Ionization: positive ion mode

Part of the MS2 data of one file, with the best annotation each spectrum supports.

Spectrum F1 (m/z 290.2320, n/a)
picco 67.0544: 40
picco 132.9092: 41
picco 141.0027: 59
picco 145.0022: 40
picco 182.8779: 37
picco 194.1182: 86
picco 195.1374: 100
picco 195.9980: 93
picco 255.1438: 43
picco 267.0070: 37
No annotation.

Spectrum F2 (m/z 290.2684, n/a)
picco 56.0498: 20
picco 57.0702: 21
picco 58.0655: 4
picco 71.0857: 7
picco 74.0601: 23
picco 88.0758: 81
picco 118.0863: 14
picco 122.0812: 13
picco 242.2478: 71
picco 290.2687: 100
Composition C16H36NO3+; not identified further. Likely class: Organonitrogen compounds. Estimated probability 0.99.
Assigned peaks: 56.0498 C3H6N+; 57.0702 C4H9+; 58.0655 C3H8N+; 71.0857 C5H11+; 74.0601 C3H8NO+; 88.0758 C4H10NO+; 118.0863 C5H12NO2+; 122.0812 C4H12NO3+; 242.2478 C15H32NO+ (loss of CH4O2); 290.2687 precursor

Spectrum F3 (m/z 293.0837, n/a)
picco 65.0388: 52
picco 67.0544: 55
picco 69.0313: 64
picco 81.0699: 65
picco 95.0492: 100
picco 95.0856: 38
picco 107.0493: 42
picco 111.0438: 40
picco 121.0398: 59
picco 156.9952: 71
C15H17O4S+; most likely C15H16O4S as [M+H]+. No structure assigned. Estimated probability 0.96.
Assigned peaks: 65.0388 C5H5+; 67.0544 C5H7+; 81.0699 C6H9+; 95.0492 C6H7O+; 95.0856 C7H11+; 107.0493 C7H7O+; 111.0438 C6H7O2+; 156.9952 C6H5O3S+
Structure candidates for C15H16O4S [M+H]+, most likely first: 4-((4-Isopropoxyphenyl)sulfonyl)phenol, CC(C)Oc1ccc(S(=O)(=O)c2ccc(O)cc2)cc1, p=21%; 4-(4-hydroxyphenyl)sulfonyl-2-propan-2-ylphenol, CC(C)c1cc(S(=O)(=O)c2ccc(O)cc2)ccc1O, p=4%; not listed, p=75%

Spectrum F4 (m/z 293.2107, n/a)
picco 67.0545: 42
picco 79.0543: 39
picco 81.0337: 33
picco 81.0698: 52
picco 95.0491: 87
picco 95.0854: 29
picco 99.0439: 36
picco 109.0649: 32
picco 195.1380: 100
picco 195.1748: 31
Composition C18H29O3+; not identified further. Estimated probability 0.99.
Assigned peaks: 67.0545 C5H7+; 79.0543 C6H7+; 81.0337 C5H5O+; 81.0698 C6H9+; 95.0491 C6H7O+; 95.0854 C7H11+; 99.0439 C5H7O2+; 109.0649 C7H9O+; 195.1380 C12H19O2+ (loss of C6H10O); 195.1748 C13H23O+ (loss of C5H6O2)

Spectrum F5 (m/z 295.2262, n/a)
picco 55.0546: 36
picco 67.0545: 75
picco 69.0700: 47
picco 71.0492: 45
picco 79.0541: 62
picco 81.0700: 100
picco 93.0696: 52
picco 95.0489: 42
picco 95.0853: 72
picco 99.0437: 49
Composition C18H31O3+; not identified further. Estimated probability 1.00.
Assigned peaks: 55.0546 C4H7+; 67.0545 C5H7+; 69.0700 C5H9+; 71.0492 C4H7O+; 79.0541 C6H7+; 81.0700 C6H9+; 93.0696 C7H9+; 95.0489 C6H7O+; 95.0853 C7H11+; 99.0437 C5H7O2+

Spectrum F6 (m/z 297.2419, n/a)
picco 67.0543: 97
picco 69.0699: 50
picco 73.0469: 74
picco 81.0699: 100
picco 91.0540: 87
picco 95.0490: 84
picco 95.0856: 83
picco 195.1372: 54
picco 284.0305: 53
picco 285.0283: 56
Composition C18H33O3+; not identified further. Estimated probability 0.99.
Assigned peaks: 67.0543 C5H7+; 69.0699 C5H9+; 81.0699 C6H9+; 91.0540 C7H7+; 95.0490 C6H7O+; 95.0856 C7H11+; 195.1372 C12H19O2+

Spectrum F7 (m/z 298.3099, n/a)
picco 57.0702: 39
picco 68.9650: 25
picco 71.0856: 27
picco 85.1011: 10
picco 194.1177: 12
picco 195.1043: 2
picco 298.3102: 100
Composition C19H40NO+; not identified further. Estimated probability 1.00.
Assigned peaks: 57.0702 C4H9+; 71.0856 C5H11+; 85.1011 C6H13+; 298.3102 precursor

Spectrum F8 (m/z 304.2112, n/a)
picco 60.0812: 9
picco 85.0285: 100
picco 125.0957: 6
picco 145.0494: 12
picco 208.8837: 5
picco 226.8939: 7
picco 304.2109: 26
Fragments are those of a acylcarnitine. Mass fits CAR 8:0;O, C15H29NO5, as [M+H]+.
Assigned peaks: 60.0812 C3H10N+; 85.0285 C4H5O2+; 125.0957 C8H13O+; 145.0494 C6H9O4+; 304.2109 precursor

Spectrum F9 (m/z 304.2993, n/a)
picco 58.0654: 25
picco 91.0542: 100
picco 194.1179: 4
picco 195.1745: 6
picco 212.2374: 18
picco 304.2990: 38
Composition C21H38N+; not identified further. Estimated probability 1.00.
Assigned peaks: 58.0654 C3H8N+; 91.0542 C7H7+; 212.2374 C14H30N+ (loss of C7H8); 304.2990 precursor

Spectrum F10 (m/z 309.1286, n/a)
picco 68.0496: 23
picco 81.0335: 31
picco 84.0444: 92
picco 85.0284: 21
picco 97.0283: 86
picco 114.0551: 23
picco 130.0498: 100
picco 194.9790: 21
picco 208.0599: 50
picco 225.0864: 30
C11H21N2O8+; most likely C11H20N2O8 as [M+H]+. No structure assigned. Likely class: Carboxylic acids and derivatives. Estimated probability 0.94.
Assigned peaks: 68.0496 C4H6N+; 81.0335 C5H5O+; 84.0444 C4H6NO+; 85.0284 C4H5O2+; 97.0283 C5H5O2+; 114.0551 C5H8NO2+; 130.0498 C5H8NO3+; 208.0599 C10H10NO4+; 225.0864 C10H13N2O4+ (loss of CH8O4)
Structure candidates for C11H20N2O8 [M+H]+, most likely first: NC(=O)CCC(NCC(=O)C(O)C(O)C(O)CO)C(=O)O, p=42%; not listed, p=58%

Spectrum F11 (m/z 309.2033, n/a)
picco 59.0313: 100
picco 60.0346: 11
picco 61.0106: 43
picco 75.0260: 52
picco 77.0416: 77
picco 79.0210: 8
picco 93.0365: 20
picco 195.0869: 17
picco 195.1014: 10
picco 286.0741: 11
Unknown.

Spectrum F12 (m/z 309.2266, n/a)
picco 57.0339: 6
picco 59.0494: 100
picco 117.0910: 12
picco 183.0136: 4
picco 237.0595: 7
C15H33O6+; most likely C15H32O6 as [M+H]+. No structure assigned. Estimated probability 0.99.
Assigned peaks: 57.0339 C3H5O+; 59.0494 C3H7O+; 117.0910 C6H13O2+
Structure candidates for C15H32O6 [M+H]+, most likely first: PPG (5), CC(O)COC(C)COC(C)COC(C)COC(C)CO, p=28%; CC(O)COCC(C)OC(C)COCC(C)OC(C)CO, p=8%; CC(O)COC(C)COCC(C)OCC(C)OCC(C)O, p=4%; OCCCOCCCOCCCOCCCOCCCO, p=3%; not listed, p=57%

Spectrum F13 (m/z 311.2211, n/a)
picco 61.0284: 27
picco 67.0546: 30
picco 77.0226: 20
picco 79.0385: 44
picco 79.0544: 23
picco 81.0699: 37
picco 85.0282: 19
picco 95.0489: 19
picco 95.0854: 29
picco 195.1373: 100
Composition C18H31O4+; not identified further. Estimated probability 0.99.
Assigned peaks: 61.0284 C2H5O2+; 67.0546 C5H7+; 77.0226 C2H5O3+; 79.0385 C2H7O3+; 79.0544 C6H7+; 81.0699 C6H9+; 85.0282 C4H5O2+; 95.0489 C6H7O+; 95.0854 C7H11+; 195.1373 C12H19O2+

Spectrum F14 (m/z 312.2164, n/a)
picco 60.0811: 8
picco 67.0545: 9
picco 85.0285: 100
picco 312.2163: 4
Composition C17H30NO4+; not identified further. Estimated probability 1.00.
Assigned peaks: 60.0811 C3H10N+; 67.0545 C5H7+; 85.0285 C4H5O2+; 312.2163 precursor

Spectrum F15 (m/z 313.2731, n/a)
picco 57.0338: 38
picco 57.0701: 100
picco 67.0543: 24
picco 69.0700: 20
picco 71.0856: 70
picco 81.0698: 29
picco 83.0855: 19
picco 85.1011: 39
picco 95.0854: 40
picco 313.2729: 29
Composition C19H37O3+; not identified further. Estimated probability 1.00.
Assigned peaks: 57.0338 C3H5O+; 57.0701 C4H9+; 67.0543 C5H7+; 69.0700 C5H9+; 71.0856 C5H11+; 81.0698 C6H9+; 83.0855 C6H11+; 85.1011 C6H13+; 95.0854 C7H11+; 313.2729 precursor

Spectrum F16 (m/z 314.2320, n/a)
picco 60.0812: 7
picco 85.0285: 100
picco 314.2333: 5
CAR 10:1, C17H31NO4, [M+H]+; acylcarnitine by its class-specific fragments. The chain is known only by its carbons and double bonds.
Assigned peaks: 60.0812 C3H10N+; 85.0285 C4H5O2+; 314.2333 precursor

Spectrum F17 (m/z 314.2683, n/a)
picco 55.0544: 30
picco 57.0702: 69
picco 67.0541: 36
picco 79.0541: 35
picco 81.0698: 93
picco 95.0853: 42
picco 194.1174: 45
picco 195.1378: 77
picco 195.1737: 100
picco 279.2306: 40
Composition C18H36NO3+; not identified further. Estimated probability 0.98.
Assigned peaks: 55.0544 C4H7+; 57.0702 C4H9+; 67.0541 C5H7+; 79.0541 C6H7+; 81.0698 C6H9+; 95.0853 C7H11+; 195.1737 C13H23O+; 279.2306 C18H31O2+ (loss of H2O + NH3)

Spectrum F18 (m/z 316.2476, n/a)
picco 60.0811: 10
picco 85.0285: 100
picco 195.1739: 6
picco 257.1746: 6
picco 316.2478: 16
acylcarnitine; CAR 10:0; C17H33NO4; [M+H]+.
Assigned peaks: 60.0811 C3H10N+; 85.0285 C4H5O2+; 195.1739 C13H23O+; 257.1746 C14H25O4+ (loss of C3H9N); 316.2478 precursor

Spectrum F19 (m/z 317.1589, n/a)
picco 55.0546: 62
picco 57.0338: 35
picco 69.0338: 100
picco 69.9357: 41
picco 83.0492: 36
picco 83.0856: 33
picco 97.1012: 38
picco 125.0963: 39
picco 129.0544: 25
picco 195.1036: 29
Composition C15H25O7+; not identified further. Estimated probability 0.99.
Assigned peaks: 55.0546 C4H7+; 57.0338 C3H5O+; 69.0338 C4H5O+; 83.0492 C5H7O+; 83.0856 C6H11+; 97.1012 C7H13+; 125.0963 C8H13O+; 129.0544 C6H9O3+

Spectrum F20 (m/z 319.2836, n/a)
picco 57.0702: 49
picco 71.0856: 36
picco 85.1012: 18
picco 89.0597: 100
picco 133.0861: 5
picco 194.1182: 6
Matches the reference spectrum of Triethylene Glycol Monododecyl Ether. Formula C18H38O4, ion [M+H]+, structure CCCCCCCCCCCCOCCOCCOCCO. Chain isomers are possible.
Assigned peaks: 57.0702 C4H9+; 71.0856 C5H11+; 85.1012 C6H13+

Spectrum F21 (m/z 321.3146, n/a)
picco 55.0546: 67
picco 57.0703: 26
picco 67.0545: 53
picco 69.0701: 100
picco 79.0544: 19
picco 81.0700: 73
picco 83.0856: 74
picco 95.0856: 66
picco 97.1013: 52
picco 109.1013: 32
Composition C22H41O+; not identified further. Estimated probability 1.00.
Assigned peaks: 55.0546 C4H7+; 57.0703 C4H9+; 67.0545 C5H7+; 69.0701 C5H9+; 79.0544 C6H7+; 81.0700 C6H9+; 83.0856 C6H11+; 95.0856 C7H11+; 97.1013 C7H13+; 109.1013 C8H13+

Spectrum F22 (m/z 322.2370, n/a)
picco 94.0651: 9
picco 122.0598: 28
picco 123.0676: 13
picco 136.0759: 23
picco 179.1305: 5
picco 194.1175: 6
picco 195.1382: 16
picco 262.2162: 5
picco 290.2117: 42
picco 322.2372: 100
C19H32NO3+; most likely C19H31NO3 as [M+H]+. No structure assigned. Estimated probability 0.84.
Assigned peaks: 94.0651 C6H8N+; 122.0598 C7H8NO+; 123.0676 C7H9NO+•; 136.0759 C8H10NO+; 179.1305 C11H17NO+•; 194.1175 C11H16NO2+; 195.1382 C12H19O2+; 262.2162 C17H28NO+ (loss of C2H4O2); 290.2117 C18H28NO2+ (loss of CH4O); 322.2372 precursor
Structure candidates for C19H31NO3 [M+H]+, most likely first: methyl 12-(5-hydroxy-6-methyl-2-pyridinyl)dodecanoate, COC(=O)CCCCCCCCCCCc1ccc(O)c(C)n1, p=14%; methyl 12-(4-hydroxyanilino)dodecanoate, COC(=O)CCCCCCCCCCCNc1ccc(O)cc1, p=10%; Cc1nc(CCCCCCC(=O)CCCCCCO)ccc1O (in silico), p=7%; not listed, p=69%

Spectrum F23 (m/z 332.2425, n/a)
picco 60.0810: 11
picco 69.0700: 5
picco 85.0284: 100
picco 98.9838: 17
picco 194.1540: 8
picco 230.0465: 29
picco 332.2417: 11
acylcarnitine; CAR 10:0;O; C17H33NO5; [M+H]+.
Assigned peaks: 60.0810 C3H10N+; 69.0700 C5H9+; 85.0284 C4H5O2+; 332.2417 precursor

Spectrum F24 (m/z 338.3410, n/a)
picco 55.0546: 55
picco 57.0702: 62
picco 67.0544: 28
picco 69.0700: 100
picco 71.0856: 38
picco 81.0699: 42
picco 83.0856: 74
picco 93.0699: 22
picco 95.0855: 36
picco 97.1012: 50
Lipid FA 22:1 amide (C22H43NO, [M+H]+), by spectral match.
Assigned peaks: 55.0546 C4H7+; 57.0702 C4H9+; 67.0544 C5H7+; 69.0700 C5H9+; 71.0856 C5H11+; 81.0699 C6H9+; 83.0856 C6H11+; 93.0699 C7H9+; 95.0855 C7H11+; 97.1012 C7H13+

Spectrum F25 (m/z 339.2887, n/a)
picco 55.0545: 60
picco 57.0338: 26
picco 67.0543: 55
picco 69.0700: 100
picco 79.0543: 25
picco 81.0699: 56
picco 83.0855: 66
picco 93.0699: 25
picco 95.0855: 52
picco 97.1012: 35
C21H39O3+; most likely C21H40O4 as [M+H-H2O]+. No structure assigned. Likely class: Glycerolipids. Estimated probability 0.98.
Assigned peaks: 55.0545 C4H7+; 57.0338 C3H5O+; 67.0543 C5H7+; 69.0700 C5H9+; 79.0543 C6H7+; 81.0699 C6H9+; 83.0855 C6H11+; 93.0699 C7H9+; 95.0855 C7H11+; 97.1012 C7H13+

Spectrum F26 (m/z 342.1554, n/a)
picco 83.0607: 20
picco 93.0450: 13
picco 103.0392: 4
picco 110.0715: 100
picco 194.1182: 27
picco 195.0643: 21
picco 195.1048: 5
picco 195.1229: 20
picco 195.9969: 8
Composition C17H20N5O3+; not identified further. Likely class: Carboxylic acids and derivatives. Estimated probability 0.98.
Assigned peaks: 83.0607 C4H7N2+; 93.0450 C5H5N2+; 103.0392 C4H7O3+; 110.0715 C5H8N3+; 194.1182 C11H16NO2+; 195.0643 C8H9N3O3+•

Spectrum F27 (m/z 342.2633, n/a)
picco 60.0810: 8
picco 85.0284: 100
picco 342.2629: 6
Fragments are those of a acylcarnitine. Mass fits CAR 12:1, C19H35NO4, as [M+H]+.
Assigned peaks: 60.0810 C3H10N+; 85.0284 C4H5O2+; 342.2629 precursor

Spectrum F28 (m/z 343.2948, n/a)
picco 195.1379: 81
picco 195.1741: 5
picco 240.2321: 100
Composition C19H39N2O3+; not identified further. Estimated probability 1.00.
Assigned peaks: 195.1741 C13H23O+; 240.2321 C15H30NO+

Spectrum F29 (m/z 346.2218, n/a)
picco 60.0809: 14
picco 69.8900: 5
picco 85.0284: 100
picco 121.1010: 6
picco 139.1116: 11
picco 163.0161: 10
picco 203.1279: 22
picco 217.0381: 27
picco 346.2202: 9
acylcarnitine; CAR 10:1;O2; C17H31NO6; [M+H]+.
Assigned peaks: 60.0809 C3H10N+; 85.0284 C4H5O2+; 121.1010 C9H13+; 139.1116 C9H15O+; 203.1279 C10H19O4+; 346.2202 precursor

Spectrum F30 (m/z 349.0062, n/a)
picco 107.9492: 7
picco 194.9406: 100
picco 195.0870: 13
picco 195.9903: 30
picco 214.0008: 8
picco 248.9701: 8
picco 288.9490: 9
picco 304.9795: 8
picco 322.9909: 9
Unassigned.

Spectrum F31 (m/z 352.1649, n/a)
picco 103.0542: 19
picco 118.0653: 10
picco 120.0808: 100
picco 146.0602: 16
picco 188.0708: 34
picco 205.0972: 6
[M+H]+ of H-phe-trp-oh (C20H21N3O3); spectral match. NC(Cc1ccccc1)C(=O)NC(Cc1c[nH]c2ccccc12)C(=O)O.
Assigned peaks: 103.0542 C8H7+; 120.0808 C8H10N+ phenylalanine immonium; 146.0602 C9H8NO+; 188.0708 C11H10NO2+ (*C(Cc1c[nH]c2ccccc12)C(=O)O); 205.0972 C11H13N2O2+ (*NC(Cc1c[nH]c2ccccc12)C(=O)O)

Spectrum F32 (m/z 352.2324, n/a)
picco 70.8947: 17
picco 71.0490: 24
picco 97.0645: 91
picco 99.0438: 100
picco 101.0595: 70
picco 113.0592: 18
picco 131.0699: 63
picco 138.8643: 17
C16H34NO7+; most likely C16H30O7 as [M+NH4]+. No structure assigned. Estimated probability 0.96.
Assigned peaks: 71.0490 C4H7O+; 97.0645 C6H9O+; 99.0438 C5H7O2+; 101.0595 C5H9O2+; 113.0592 C6H9O2+; 131.0699 C6H11O3+
Structure candidates for C16H30O7 [M+NH4]+, most likely first: C=CCOCC1COCCOCCOCCOCCOCCO1, p=13%; not listed, p=87%

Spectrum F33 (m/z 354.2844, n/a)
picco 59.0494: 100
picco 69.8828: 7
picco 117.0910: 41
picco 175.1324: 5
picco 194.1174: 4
C17H40NO6+; most likely C17H36O6 as [M+NH4]+. No structure assigned. Likely class: Organooxygen compounds. Estimated probability 0.95.
Assigned peaks: 59.0494 C3H7O+; 117.0910 C6H13O2+; 175.1324 C9H19O3+
Structure candidates for C17H36O6 [M+NH4]+, most likely first: CCOCC(C)OCC(C)OCC(C)OCC(C)OCC(C)O, p=46%; CCOC(C)COC(C)COC(C)COC(C)COC(C)CO, p=29%; not listed, p=25%

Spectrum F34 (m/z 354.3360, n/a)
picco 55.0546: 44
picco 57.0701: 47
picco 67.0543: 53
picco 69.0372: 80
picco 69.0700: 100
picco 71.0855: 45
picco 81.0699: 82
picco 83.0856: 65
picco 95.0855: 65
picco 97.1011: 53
Composition C22H44NO2+; not identified further. Estimated probability 1.00.
Assigned peaks: 55.0546 C4H7+; 57.0701 C4H9+; 67.0543 C5H7+; 69.0700 C5H9+; 71.0855 C5H11+; 81.0699 C6H9+; 83.0856 C6H11+; 95.0855 C7H11+; 97.1011 C7H13+

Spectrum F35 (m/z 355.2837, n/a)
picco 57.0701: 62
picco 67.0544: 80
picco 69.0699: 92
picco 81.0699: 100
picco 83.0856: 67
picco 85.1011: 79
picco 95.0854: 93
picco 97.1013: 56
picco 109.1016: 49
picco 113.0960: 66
Composition C21H39O4+; not identified further. Estimated probability 1.00.
Assigned peaks: 57.0701 C4H9+; 67.0544 C5H7+; 69.0699 C5H9+; 81.0699 C6H9+; 83.0856 C6H11+; 85.1011 C6H13+; 95.0854 C7H11+; 97.1013 C7H13+; 109.1016 C8H13+; 113.0960 C7H13O+

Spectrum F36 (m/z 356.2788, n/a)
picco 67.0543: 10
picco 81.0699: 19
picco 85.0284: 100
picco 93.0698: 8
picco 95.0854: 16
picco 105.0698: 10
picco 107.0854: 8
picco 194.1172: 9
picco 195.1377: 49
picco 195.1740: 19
Tentative composition C20H38NO4+. Estimated probability 0.86.
Assigned peaks: 67.0543 C5H7+; 81.0699 C6H9+; 85.0284 C4H5O2+; 93.0698 C7H9+; 95.0854 C7H11+; 105.0698 C8H9+; 107.0854 C8H11+; 194.1172 C11H16NO2+; 195.1377 C12H19O2+; 195.1740 C13H23O+

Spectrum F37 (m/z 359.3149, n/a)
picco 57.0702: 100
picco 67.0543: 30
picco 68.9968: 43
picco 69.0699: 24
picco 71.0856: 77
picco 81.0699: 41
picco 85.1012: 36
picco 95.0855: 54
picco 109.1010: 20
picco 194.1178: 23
C21H42O4, seen as [M+H]+: MG 18:0. The spectrum gives chain length, not branching or attachment site.
Assigned peaks: 57.0702 C4H9+; 67.0543 C5H7+; 69.0699 C5H9+; 71.0856 C5H11+; 81.0699 C6H9+; 85.1012 C6H13+; 95.0855 C7H11+; 109.1010 C8H13+

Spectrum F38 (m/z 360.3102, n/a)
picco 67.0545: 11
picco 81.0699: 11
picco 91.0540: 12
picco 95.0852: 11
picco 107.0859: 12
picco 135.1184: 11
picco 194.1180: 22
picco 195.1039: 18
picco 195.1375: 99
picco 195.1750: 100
Precursor ion composition C20H42NO4+; no structure assigned.
Assigned peaks: 67.0545 C5H7+; 81.0699 C6H9+; 91.0540 C7H7+; 95.0852 C7H11+; 107.0859 C8H11+; 195.1375 C12H19O2+; 195.1750 C13H23O+
